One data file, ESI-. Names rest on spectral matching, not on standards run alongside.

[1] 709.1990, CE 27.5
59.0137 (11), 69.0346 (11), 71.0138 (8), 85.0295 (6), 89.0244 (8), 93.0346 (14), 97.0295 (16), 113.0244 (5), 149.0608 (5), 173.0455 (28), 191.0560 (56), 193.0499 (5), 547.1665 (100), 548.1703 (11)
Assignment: C32H37O18-; most likely C32H38O18 as [M-H]-. No structure assigned. (p = 0.99).
Peak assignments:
m/z 59.0137 C2H3O2-
m/z 69.0346 C4H5O-
m/z 71.0138 C3H3O2-
m/z 85.0295 C4H5O2-
m/z 89.0244 C3H5O3-
m/z 93.0346 C6H5O-
m/z 97.0295 C5H5O2-
m/z 113.0244 C5H5O3-
m/z 149.0608 C9H9O2-
m/z 173.0455 C7H9O5-
m/z 191.0560 C7H11O6-
m/z 547.1665 C23H31O15- (C9H6O3 lost)

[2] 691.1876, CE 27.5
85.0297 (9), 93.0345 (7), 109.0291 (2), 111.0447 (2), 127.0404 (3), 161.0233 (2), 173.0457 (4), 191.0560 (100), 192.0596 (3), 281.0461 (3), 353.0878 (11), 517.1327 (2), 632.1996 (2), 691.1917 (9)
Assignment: C32H35O17-; most likely C32H36O17 as [M-H]-. No structure assigned. Class: Organooxygen compounds. (p = 0.94).
Peak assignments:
m/z 85.0297 C4H5O2-
m/z 93.0345 C6H5O-
m/z 173.0457 C7H9O5-
m/z 191.0560 C7H11O6-
m/z 353.0878 C16H17O9-
m/z 691.1917 precursor

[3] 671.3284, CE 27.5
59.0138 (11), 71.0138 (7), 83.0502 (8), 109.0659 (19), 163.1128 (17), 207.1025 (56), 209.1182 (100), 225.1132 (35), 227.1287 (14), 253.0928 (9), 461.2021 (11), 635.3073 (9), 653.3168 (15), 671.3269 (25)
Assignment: C33H51O14-; most likely C33H52O14 as [M-H]-. No structure assigned. (p = 0.81).
Peak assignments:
m/z 59.0138 C2H3O2-
m/z 71.0138 C3H3O2-
m/z 83.0502 C5H7O-
m/z 109.0659 C7H9O-
m/z 163.1128 C11H15O-
m/z 207.1025 C12H15O3-
m/z 209.1182 C12H17O3-
m/z 225.1132 C12H17O4-
m/z 227.1287 C12H19O4-
m/z 253.0928 C9H17O8-
m/z 461.2021 C21H33O11-
m/z 635.3073 C33H47O12- (2 H2O lost)
m/z 653.3168 C33H49O13- (H2O lost)
m/z 671.3269 precursor

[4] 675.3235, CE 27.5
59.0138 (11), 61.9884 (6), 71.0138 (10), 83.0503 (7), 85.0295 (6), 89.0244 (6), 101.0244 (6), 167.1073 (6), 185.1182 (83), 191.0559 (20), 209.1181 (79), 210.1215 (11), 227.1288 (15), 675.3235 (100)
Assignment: C32H51O15-; most likely C32H52O15 as [M-H]-. No structure assigned. (p = 0.93).
Peak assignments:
m/z 59.0138 C2H3O2-
m/z 71.0138 C3H3O2-
m/z 83.0503 C5H7O-
m/z 85.0295 C4H5O2-
m/z 89.0244 C3H5O3-
m/z 101.0244 C4H5O3-
m/z 167.1073 C10H15O2-
m/z 185.1182 C10H17O3-
m/z 191.0559 C7H11O6-
m/z 209.1181 C12H17O3-
m/z 227.1288 C12H19O4-
m/z 675.3235 precursor

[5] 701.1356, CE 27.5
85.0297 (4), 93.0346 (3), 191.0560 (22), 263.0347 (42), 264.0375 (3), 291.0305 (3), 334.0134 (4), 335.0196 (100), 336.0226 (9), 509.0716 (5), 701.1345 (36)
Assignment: Tentative composition C32H29O18-. (p = 0.51).
Peak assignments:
m/z 85.0297 C4H5O2-
m/z 191.0560 C7H11O6-
m/z 509.0716 C25H17O12- (C7H12O6 lost)
m/z 701.1345 precursor

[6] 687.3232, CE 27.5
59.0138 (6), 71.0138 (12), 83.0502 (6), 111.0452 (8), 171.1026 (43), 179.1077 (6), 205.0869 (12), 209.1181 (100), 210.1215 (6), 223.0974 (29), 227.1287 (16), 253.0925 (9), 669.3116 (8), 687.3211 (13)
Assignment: C33H51O15-; most likely C33H52O15 as [M-H]-. No structure assigned. (p = 0.75).
Peak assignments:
m/z 59.0138 C2H3O2-
m/z 71.0138 C3H3O2-
m/z 83.0502 C5H7O-
m/z 111.0452 C6H7O2-
m/z 171.1026 C9H15O3-
m/z 179.1077 C11H15O2-
m/z 205.0869 C12H13O3-
m/z 209.1181 C12H17O3-
m/z 223.0974 C12H15O4-
m/z 227.1287 C12H19O4-
m/z 253.0925 C9H17O8-
m/z 669.3116 C33H49O14- (H2O lost)
m/z 687.3211 precursor

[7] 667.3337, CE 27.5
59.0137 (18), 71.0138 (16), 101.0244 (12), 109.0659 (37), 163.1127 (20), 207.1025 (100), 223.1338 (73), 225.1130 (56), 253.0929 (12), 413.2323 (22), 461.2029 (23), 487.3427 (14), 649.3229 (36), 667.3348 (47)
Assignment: Tentative composition C34H51O13-. (p = 0.85).
Peak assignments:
m/z 59.0137 C2H3O2-
m/z 71.0138 C3H3O2-
m/z 101.0244 C4H5O3-
m/z 109.0659 C7H9O-
m/z 163.1127 C11H15O-
m/z 207.1025 C12H15O3-
m/z 223.1338 C13H19O3-
m/z 225.1130 C12H17O4-
m/z 253.0929 C9H17O8-
m/z 461.2029 C21H33O11-
m/z 487.3427 C30H47O5- (C4H4O8 lost)
m/z 649.3229 C34H49O12- (H2O lost)
m/z 667.3348 precursor

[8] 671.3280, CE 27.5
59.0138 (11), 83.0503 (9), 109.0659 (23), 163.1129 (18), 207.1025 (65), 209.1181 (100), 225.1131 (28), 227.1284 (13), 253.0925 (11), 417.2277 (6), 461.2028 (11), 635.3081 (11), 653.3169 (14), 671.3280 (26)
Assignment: C33H51O14-; most likely C33H52O14 as [M-H]-. No structure assigned. (p = 0.81).
Peak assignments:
m/z 59.0138 C2H3O2-
m/z 83.0503 C5H7O-
m/z 109.0659 C7H9O-
m/z 163.1129 C11H15O-
m/z 207.1025 C12H15O3-
m/z 209.1181 C12H17O3-
m/z 225.1131 C12H17O4-
m/z 227.1284 C12H19O4-
m/z 253.0925 C9H17O8-
m/z 417.2277 C24H33O6-
m/z 461.2028 C21H33O11-
m/z 635.3081 C33H47O12- (2 H2O lost)
m/z 653.3169 C33H49O13- (H2O lost)
m/z 671.3280 precursor

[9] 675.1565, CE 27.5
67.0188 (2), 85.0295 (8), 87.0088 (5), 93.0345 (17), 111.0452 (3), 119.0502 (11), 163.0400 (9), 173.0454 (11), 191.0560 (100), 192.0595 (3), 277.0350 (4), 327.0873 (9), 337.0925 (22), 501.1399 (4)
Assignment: Level 4: C31H32O17 | [M-H]-.
Peak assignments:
m/z 85.0295 C4H5O2-
m/z 87.0088 C3H3O3-
m/z 93.0345 C6H5O-
m/z 119.0502 C8H7O-
m/z 163.0400 C9H7O3-
m/z 173.0454 C7H9O5-
m/z 191.0560 C7H11O6-
m/z 277.0350 C13H9O7-
m/z 327.0873 C18H15O6-
m/z 337.0925 C16H17O8-
m/z 501.1399 C25H25O11- (C6H6O6 lost)

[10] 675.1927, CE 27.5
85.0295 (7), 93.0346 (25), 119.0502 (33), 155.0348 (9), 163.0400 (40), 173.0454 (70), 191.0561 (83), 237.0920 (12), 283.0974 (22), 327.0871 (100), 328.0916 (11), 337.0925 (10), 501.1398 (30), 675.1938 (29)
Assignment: C32H35O16-; most likely C32H36O16 as [M-H]-. No structure assigned. (p = 0.98).
Structure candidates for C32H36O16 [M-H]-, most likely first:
20% O=C(OC1CC(O)(C(=O)O)CC(O)C1O)C1C(c2ccc(O)cc2)C(C(=O)OC2CC(O)(C(=O)O)CC(O)C2O)C1c1ccc(O)cc1 (in silico)
80% something else
Peak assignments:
m/z 85.0295 C4H5O2-
m/z 93.0346 C6H5O-
m/z 119.0502 C8H7O-
m/z 155.0348 C7H7O4-
m/z 163.0400 C9H7O3-
m/z 173.0454 C7H9O5-
m/z 191.0561 C7H11O6-
m/z 237.0920 C16H13O2-
m/z 283.0974 C17H15O4-
m/z 327.0871 C18H15O6-
m/z 337.0925 C16H17O8-
m/z 501.1398 C25H25O11- (C7H10O5 lost)
m/z 675.1938 precursor

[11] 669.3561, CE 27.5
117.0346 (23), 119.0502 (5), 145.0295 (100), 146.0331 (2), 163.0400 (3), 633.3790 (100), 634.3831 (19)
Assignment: C39H54ClO7-; most likely C39H54O7 as [M+Cl]-. No structure assigned. (p = 0.94).
Structure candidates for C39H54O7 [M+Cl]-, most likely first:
10% 3-O-trans-p-coumaroyltormentic acid, CC1CCC2(C(=O)O)CCC3(C)C(=CCC4C5(C)CC(O)C(OC(=O)C=Cc6ccc(O)cc6)C(C)(C)C5CCC43C)C2C1(C)O
6% 3-O-Coumaroylarjunolic acid, CC1(C)CCC2(C(=O)O)CCC3(C)C(=CCC4C5(C)CC(O)C(OC(=O)C=Cc6ccc(O)cc6)C(C)(CO)C5CCC43C)C2C1
6% 3-O-Coumaroylasiatic acid, CC1CCC2(C(=O)O)CCC3(C)C(=CCC4C5(C)CC(O)C(OC(=O)C=Cc6ccc(O)cc6)C(C)(CO)C5CCC43C)C2C1C
78% something else
Peak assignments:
m/z 117.0346 C8H5O-
m/z 119.0502 C8H7O-
m/z 145.0295 C9H5O2-
m/z 633.3790 C39H53O7- (HCl lost)

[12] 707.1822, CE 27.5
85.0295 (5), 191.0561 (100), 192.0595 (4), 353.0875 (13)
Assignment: Composition C32H35O18-; not identified further. (p = 1.00).
Structure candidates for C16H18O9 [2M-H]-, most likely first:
30% Chlorogenic Acid, O=C(C=Cc1ccc(O)c(O)c1)OC1CC(O)(C(=O)O)CC(O)C1O
70% something else
Peak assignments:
m/z 85.0295 C4H5O2-
m/z 191.0561 C7H11O6-
m/z 353.0875 C16H17O9-

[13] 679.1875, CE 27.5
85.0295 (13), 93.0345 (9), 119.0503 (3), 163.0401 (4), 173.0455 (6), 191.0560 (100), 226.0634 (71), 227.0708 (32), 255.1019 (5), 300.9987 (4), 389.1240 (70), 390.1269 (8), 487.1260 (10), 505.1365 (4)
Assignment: C31H35O17-; most likely C31H36O17 as [M-H]-. No structure assigned. (p = 0.97).
Peak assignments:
m/z 85.0295 C4H5O2-
m/z 93.0345 C6H5O-
m/z 173.0455 C7H9O5-
m/z 191.0560 C7H11O6-
m/z 226.0634 C14H10O3-•
m/z 389.1240 C20H21O8-
m/z 487.1260 C24H23O11- (C7H12O6 lost)
m/z 505.1365 C24H25O12- (C7H10O5 lost)

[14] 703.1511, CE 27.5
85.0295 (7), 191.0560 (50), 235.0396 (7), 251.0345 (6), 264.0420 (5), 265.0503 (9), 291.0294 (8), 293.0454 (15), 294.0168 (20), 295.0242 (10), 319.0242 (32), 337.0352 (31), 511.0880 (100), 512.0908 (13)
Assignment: C32H31O18-; most likely C32H32O18 as [M-H]-. No structure assigned. (p = 0.94).
Peak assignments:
m/z 85.0295 C4H5O2-
m/z 191.0560 C7H11O6-
m/z 265.0503 C16H9O4-
m/z 293.0454 C17H9O5-
m/z 511.0880 C25H19O12- (C7H12O6 lost)

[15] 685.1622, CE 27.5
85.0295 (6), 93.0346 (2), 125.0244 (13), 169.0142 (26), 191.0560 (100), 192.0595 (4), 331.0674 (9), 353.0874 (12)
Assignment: C29H33O19-; most likely C29H34O19 as [M-H]-. No structure assigned. (p = 0.81).
Peak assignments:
m/z 85.0295 C4H5O2-
m/z 125.0244 C6H5O3-
m/z 169.0142 C7H5O5-
m/z 191.0560 C7H11O6-
m/z 331.0674 C13H15O10-
m/z 353.0874 C16H17O9-

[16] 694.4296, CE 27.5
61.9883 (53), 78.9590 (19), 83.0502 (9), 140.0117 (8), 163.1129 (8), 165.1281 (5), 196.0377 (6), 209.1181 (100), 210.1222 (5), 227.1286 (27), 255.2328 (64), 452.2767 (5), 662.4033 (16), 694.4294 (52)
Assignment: Composition C34H65NO11P-; not identified further. (p = 0.96).
Peak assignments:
m/z 78.9590 O3P-
m/z 83.0502 C5H7O-
m/z 140.0117 C2H7NO4P-
m/z 163.1129 C11H15O-
m/z 165.1281 C11H17O-
m/z 196.0377 C5H11NO5P-
m/z 209.1181 C12H17O3-
m/z 227.1286 C12H19O4-
m/z 255.2328 C16H31O2-
m/z 662.4033 C33H61NO10P- (CH4O lost)
m/z 694.4294 precursor

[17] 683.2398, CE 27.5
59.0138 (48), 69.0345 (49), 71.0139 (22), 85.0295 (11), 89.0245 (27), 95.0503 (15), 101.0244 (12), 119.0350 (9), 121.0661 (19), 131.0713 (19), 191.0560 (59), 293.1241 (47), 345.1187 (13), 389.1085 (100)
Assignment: Composition C28H43O19-; not identified further. Class: Prenol lipids. (p = 0.91).
Peak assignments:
m/z 59.0138 C2H3O2-
m/z 69.0345 C4H5O-
m/z 71.0139 C3H3O2-
m/z 85.0295 C4H5O2-
m/z 89.0245 C3H5O3-
m/z 95.0503 C6H7O-
m/z 101.0244 C4H5O3-
m/z 119.0350 C4H7O4-
m/z 121.0661 C8H9O-
m/z 131.0713 C6H11O3-
m/z 191.0560 C7H11O6-
m/z 293.1241 C12H21O8-
m/z 345.1187 C15H21O9-
m/z 389.1085 C16H21O11-

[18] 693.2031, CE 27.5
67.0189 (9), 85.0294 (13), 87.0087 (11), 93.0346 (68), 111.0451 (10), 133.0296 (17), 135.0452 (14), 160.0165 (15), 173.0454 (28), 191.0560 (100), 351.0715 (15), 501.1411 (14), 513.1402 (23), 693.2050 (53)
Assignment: C32H37O17-; most likely C32H38O17 as [M-H]-. No structure assigned. (p = 0.98).
Peak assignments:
m/z 67.0189 C4H3O-
m/z 85.0294 C4H5O2-
m/z 87.0087 C3H3O3-
m/z 93.0346 C6H5O-
m/z 111.0451 C6H7O2-
m/z 133.0296 C8H5O2-
m/z 135.0452 C8H7O2-
m/z 173.0454 C7H9O5-
m/z 191.0560 C7H11O6-
m/z 351.0715 C16H15O9-
m/z 501.1411 C25H25O11- (C7H12O6 lost)
m/z 513.1402 C26H25O11- (C6H12O6 lost)
m/z 693.2050 precursor

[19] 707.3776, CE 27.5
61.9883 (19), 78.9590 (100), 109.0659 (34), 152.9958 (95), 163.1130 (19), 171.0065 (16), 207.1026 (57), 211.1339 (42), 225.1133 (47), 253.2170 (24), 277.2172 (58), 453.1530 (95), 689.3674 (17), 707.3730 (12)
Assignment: Composition C34H60O13P-; not identified further. (p = 0.99).
Peak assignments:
m/z 78.9590 O3P-
m/z 109.0659 C7H9O-
m/z 152.9958 C3H6O5P-
m/z 163.1130 C11H15O-
m/z 171.0065 C3H8O6P-
m/z 207.1026 C12H15O3-
m/z 211.1339 C12H19O3-
m/z 225.1133 C12H17O4-
m/z 253.2170 C16H29O2-
m/z 277.2172 C18H29O2-
m/z 453.1530 C18H30O11P-
m/z 689.3674 C34H58O12P- (H2O lost)
m/z 707.3730 precursor

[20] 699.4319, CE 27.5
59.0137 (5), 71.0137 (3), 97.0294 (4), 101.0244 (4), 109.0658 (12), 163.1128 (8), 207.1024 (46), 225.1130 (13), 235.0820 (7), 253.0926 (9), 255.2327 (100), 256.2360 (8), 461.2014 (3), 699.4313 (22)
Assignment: C37H63O12-; most likely C37H64O12 as [M-H]-. No structure assigned. (p = 0.98).
Peak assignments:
m/z 59.0137 C2H3O2-
m/z 101.0244 C4H5O3-
m/z 109.0658 C7H9O-
m/z 163.1128 C11H15O-
m/z 207.1024 C12H15O3-
m/z 225.1130 C12H17O4-
m/z 235.0820 C9H15O7-
m/z 253.0926 C9H17O8-
m/z 255.2327 C16H31O2-
m/z 699.4313 precursor

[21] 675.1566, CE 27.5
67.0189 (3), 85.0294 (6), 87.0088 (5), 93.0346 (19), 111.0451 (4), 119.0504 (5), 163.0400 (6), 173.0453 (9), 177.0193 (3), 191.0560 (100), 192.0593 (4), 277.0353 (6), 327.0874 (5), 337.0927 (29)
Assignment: Formula C31H32O17 ([M-H]-), rings plus double bonds: 16. No structure assigned.
Peak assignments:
m/z 85.0294 C4H5O2-
m/z 87.0088 C3H3O3-
m/z 93.0346 C6H5O-
m/z 119.0504 C8H7O-
m/z 163.0400 C9H7O3-
m/z 173.0453 C7H9O5-
m/z 191.0560 C7H11O6-
m/z 277.0353 C13H9O7-
m/z 327.0874 C18H15O6-
m/z 337.0927 C16H17O8-

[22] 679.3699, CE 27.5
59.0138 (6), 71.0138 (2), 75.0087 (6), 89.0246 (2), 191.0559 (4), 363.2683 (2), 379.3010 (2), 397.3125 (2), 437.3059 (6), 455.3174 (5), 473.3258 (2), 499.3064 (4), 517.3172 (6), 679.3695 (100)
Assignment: Formula C36H56O12, ion [M-H]-. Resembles Suavissimoside R1 (CC1CCC2(C(=O)OC3OC(CO)C(O)C(O)C3O)CCC3(C)C(=CCC4C5(C)CC(O)C(O)C(C)(C(=O)O)C5CCC43C)C2C1(C)O) but not peak for peak; possibly an isomer. Alternative with the same formula: Glucopyranose, 1-O-[(2alpha,3beta,5xi,9xi,18xi)-2,3,19,24-tetrahydroxy-24,28-dioxoolean-12-en-28-yl]- (CC1(C)CCC2(C(=O)OC3OC(CO)C(O)C(O)C3O)CCC3(C)C(=CCC4C5(C)CC(O)C(O)C(C)(C(=O)O)C5CCC43C)C2C1O).
Peak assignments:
m/z 59.0138 C2H3O2-
m/z 71.0138 C3H3O2-
m/z 75.0087 C2H3O3-
m/z 89.0246 C3H5O3-
m/z 379.3010 C27H39O-
m/z 397.3125 C27H41O2-
m/z 437.3059 C29H41O3-
m/z 455.3174 C29H43O4-
m/z 499.3064 C30H43O6- (C6H12O6 lost)
m/z 517.3172 C30H45O7- (C6H10O5 lost)
m/z 679.3695 precursor

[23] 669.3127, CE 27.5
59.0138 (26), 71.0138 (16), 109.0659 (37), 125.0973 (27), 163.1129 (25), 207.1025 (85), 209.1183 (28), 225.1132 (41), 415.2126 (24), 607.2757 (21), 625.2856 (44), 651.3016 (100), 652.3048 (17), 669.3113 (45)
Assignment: Formula C33H50O14 ([M-H]-), rings plus double bonds: 9. No structure assigned.
Peak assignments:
m/z 59.0138 C2H3O2-
m/z 71.0138 C3H3O2-
m/z 109.0659 C7H9O-
m/z 125.0973 C8H13O-
m/z 163.1129 C11H15O-
m/z 207.1025 C12H15O3-
m/z 209.1183 C12H17O3-
m/z 225.1132 C12H17O4-
m/z 415.2126 C24H31O6-
m/z 607.2757 C31H43O12- (C2H6O2 lost)
m/z 625.2856 C31H45O13- (C2H4O lost)
m/z 651.3016 C33H47O13- (H2O lost)
m/z 669.3113 precursor

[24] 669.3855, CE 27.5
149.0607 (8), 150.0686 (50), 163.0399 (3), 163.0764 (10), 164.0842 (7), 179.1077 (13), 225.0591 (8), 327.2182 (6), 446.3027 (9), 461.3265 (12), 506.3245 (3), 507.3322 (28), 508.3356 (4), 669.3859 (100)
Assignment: C35H57O12-; most likely C35H58O12 as [M-H]-. No structure assigned. (p = 0.96).
Peak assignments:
m/z 149.0607 C9H9O2-
m/z 150.0686 C9H10O2-•
m/z 163.0399 C9H7O3-
m/z 163.0764 C10H11O2-
m/z 164.0842 C10H12O2-•
m/z 179.1077 C11H15O2-
m/z 327.2182 C18H31O5-
m/z 461.3265 C28H45O5-
m/z 507.3322 C29H47O7- (C6H10O5 lost)
m/z 669.3859 precursor

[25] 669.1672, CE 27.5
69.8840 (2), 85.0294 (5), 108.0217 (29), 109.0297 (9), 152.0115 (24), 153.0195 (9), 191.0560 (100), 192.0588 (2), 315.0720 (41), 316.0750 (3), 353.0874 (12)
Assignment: Tentative composition C29H33O18-. (p = 0.83).
Peak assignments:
m/z 85.0294 C4H5O2-
m/z 108.0217 C6H4O2-•
m/z 109.0297 C6H5O2-
m/z 152.0115 C7H4O4-•
m/z 153.0195 C7H5O4-
m/z 191.0560 C7H11O6-
m/z 315.0720 C13H15O9-
m/z 353.0874 C16H17O9-

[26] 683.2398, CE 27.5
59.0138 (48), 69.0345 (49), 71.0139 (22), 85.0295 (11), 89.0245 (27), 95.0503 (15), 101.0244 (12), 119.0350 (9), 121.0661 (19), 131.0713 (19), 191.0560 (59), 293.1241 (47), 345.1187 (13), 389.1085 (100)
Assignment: Composition C28H43O19-; not identified further. (p = 0.91).
Peak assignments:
m/z 59.0138 C2H3O2-
m/z 69.0345 C4H5O-
m/z 71.0139 C3H3O2-
m/z 85.0295 C4H5O2-
m/z 89.0245 C3H5O3-
m/z 95.0503 C6H7O-
m/z 101.0244 C4H5O3-
m/z 119.0350 C4H7O4-
m/z 121.0661 C8H9O-
m/z 131.0713 C6H11O3-
m/z 191.0560 C7H11O6-
m/z 293.1241 C12H21O8-
m/z 345.1187 C15H21O9-
m/z 389.1085 C16H21O11-

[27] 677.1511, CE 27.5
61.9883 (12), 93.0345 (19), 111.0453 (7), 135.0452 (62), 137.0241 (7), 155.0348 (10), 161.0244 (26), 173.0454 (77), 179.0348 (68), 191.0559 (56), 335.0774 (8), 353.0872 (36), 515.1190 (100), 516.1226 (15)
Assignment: [M-H]-, C34H30O15, c1cc(O)c(O)cc1C=CC(=O)OC1C(OC(=O)C=Cc2ccc(O)c(O)c2)CC(O)(C(=O)O)CC1OC(=O)C=Cc1ccc(O)c(O)c1, 3,4,5-tricaffeoylquinic acid [level 2].
Peak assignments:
m/z 93.0345 C6H5O-
m/z 111.0453 C6H7O2-
m/z 135.0452 C8H7O2- from *C=Cc1ccc(O)c(O)c1
m/z 137.0241 C7H5O3-
m/z 155.0348 C7H7O4-
m/z 161.0244 C9H5O3- from *C(=O)C=Cc1ccc(O)c(O)c1
m/z 173.0454 C7H9O5-
m/z 179.0348 C9H7O4- caffeate
m/z 191.0559 C7H11O6- quinate
m/z 335.0774 C16H15O8-
m/z 353.0872 C16H17O9-
m/z 515.1190 C25H23O12- (C9H6O3 lost)

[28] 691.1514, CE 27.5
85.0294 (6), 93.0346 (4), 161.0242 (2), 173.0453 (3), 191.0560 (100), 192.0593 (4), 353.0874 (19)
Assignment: C31H31O18-; most likely C31H32O18 as [M-H]-. No structure assigned. (p = 0.97).
Peak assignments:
m/z 85.0294 C4H5O2-
m/z 191.0560 C7H11O6-
m/z 353.0874 C16H17O9-

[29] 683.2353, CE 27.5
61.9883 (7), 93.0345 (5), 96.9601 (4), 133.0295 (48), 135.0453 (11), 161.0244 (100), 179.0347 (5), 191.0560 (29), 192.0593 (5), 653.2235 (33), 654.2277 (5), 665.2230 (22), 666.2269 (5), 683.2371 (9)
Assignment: C35H39O14-; most likely C35H40O14 as [M-H]-. No structure assigned. Class: Lignan glycosides. (p = 0.95).
Peak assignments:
m/z 93.0345 C6H5O-
m/z 133.0295 C8H5O2-
m/z 135.0453 C8H7O2-
m/z 161.0244 C9H5O3-
m/z 179.0347 C9H7O4-
m/z 191.0560 C7H11O6-
m/z 653.2235 C34H37O13- (CH2O lost)
m/z 665.2230 C35H37O13- (H2O lost)
m/z 683.2371 precursor

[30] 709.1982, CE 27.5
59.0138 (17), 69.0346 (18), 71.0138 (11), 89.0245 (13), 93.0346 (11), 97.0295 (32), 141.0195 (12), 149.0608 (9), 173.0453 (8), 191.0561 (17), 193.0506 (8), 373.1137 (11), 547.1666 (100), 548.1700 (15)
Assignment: C32H37O18-; most likely C32H38O18 as [M-H]-. No structure assigned. (p = 0.99).
Peak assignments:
m/z 59.0138 C2H3O2-
m/z 69.0346 C4H5O-
m/z 71.0138 C3H3O2-
m/z 89.0245 C3H5O3-
m/z 93.0346 C6H5O-
m/z 97.0295 C5H5O2-
m/z 141.0195 C6H5O4-
m/z 149.0608 C9H9O2-
m/z 173.0453 C7H9O5-
m/z 191.0561 C7H11O6-
m/z 193.0506 C10H9O4-
m/z 373.1137 C16H21O10-
m/z 547.1666 C23H31O15- (C9H6O3 lost)

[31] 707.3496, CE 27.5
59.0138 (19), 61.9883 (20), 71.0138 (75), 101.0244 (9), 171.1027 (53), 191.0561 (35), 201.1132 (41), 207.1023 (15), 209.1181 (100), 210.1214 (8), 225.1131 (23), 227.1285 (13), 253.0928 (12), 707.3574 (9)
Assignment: Composition C33H55O16-; not identified further. (p = 0.93).
Peak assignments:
m/z 59.0138 C2H3O2-
m/z 71.0138 C3H3O2-
m/z 101.0244 C4H5O3-
m/z 171.1027 C9H15O3-
m/z 191.0561 C7H11O6-
m/z 201.1132 C10H17O4-
m/z 207.1023 C12H15O3-
m/z 209.1181 C12H17O3-
m/z 225.1131 C12H17O4-
m/z 227.1285 C12H19O4-
m/z 253.0928 C9H17O8-
m/z 707.3574 precursor

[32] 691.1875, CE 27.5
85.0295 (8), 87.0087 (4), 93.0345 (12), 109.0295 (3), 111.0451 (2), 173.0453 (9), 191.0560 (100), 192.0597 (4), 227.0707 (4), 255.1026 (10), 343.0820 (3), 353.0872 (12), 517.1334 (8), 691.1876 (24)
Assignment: C32H35O17-; most likely C32H36O17 as [M-H]-. No structure assigned. (p = 0.93).
Peak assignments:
m/z 85.0295 C4H5O2-
m/z 93.0345 C6H5O-
m/z 173.0453 C7H9O5-
m/z 191.0560 C7H11O6-
m/z 255.1026 C16H15O3-
m/z 353.0872 C16H17O9-
m/z 691.1876 precursor

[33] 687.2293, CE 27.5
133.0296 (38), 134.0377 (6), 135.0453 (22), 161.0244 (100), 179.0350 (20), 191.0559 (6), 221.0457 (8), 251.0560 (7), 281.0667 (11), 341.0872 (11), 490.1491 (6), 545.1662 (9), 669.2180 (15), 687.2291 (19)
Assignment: C34H39O15-; most likely C34H40O15 as [M-H]-. No structure assigned. (p = 0.98).
Structure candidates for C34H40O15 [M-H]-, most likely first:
19% COc1cc(C(O)C(CO)Oc2ccc(CCCOC3OC(COC(=O)C=Cc4ccc(O)c(O)c4)C(O)C(O)C3O)cc2O)ccc1O (in silico)
81% something else
Peak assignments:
m/z 133.0296 C8H5O2-
m/z 135.0453 C8H7O2-
m/z 161.0244 C9H5O3-
m/z 179.0350 C9H7O4-
m/z 191.0559 C7H11O6-
m/z 221.0457 C11H9O5-
m/z 251.0560 C12H11O6-
m/z 281.0667 C13H13O7-
m/z 341.0872 C15H17O9-
m/z 545.1662 C27H29O12- (C7H10O3 lost)
m/z 669.2180 C34H37O14- (H2O lost)
m/z 687.2291 precursor

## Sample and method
Source given for the study: Nyssa sinensis
Acquired on: Q Exactive
Project: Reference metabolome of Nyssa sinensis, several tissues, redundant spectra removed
